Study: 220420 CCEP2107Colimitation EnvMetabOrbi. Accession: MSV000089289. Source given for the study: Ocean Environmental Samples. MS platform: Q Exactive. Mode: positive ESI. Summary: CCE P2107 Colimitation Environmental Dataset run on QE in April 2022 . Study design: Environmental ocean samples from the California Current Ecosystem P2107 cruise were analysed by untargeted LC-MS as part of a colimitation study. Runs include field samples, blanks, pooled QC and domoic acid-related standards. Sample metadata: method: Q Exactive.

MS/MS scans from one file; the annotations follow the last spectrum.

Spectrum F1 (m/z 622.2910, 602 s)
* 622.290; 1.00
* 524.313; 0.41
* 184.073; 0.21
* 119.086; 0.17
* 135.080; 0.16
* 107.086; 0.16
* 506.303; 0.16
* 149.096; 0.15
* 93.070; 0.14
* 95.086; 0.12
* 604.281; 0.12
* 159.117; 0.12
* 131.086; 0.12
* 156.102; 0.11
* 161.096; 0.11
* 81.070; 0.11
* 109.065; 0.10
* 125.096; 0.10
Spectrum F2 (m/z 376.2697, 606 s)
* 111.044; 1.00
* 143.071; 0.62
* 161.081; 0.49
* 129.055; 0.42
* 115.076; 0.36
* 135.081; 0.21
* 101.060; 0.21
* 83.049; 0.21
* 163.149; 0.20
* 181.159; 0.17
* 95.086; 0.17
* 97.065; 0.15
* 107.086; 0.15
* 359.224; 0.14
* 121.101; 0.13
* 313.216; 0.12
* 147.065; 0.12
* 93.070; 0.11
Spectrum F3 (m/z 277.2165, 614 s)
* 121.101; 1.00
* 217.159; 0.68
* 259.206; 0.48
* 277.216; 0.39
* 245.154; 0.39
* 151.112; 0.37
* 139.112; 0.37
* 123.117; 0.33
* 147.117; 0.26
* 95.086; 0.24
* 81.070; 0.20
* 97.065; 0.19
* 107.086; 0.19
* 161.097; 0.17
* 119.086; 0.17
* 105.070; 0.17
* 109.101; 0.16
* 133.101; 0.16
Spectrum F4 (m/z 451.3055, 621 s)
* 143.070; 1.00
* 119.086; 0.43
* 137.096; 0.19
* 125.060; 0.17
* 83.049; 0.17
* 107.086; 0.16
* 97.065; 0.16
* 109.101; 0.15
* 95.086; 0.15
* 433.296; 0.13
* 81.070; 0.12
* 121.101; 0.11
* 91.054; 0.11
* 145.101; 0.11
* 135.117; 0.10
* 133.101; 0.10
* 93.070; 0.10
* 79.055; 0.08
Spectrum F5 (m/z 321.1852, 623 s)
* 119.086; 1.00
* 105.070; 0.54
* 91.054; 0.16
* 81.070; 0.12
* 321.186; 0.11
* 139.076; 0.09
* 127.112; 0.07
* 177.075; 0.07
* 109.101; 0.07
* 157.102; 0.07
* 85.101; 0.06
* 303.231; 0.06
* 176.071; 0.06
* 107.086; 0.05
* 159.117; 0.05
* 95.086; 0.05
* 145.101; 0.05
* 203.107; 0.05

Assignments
F1 (622.2910): Ion C28H50NO10P2+; neutral C28H49NO10P2, RDBE 6; structure open.
F2 (376.2697): Peaks explained: 143.071 C7H11O3+, 111.044 C6H7O2+. Likely formula C19H34O6 ([M+NH4]+, ion C19H38NO6+).
F3 (277.2165): The ion is C18H29O2+.
F4 (451.3055): The ion is C26H43O6+.
F5 (321.1852): The ion is C22H25O2+. Possibly formed in the source.
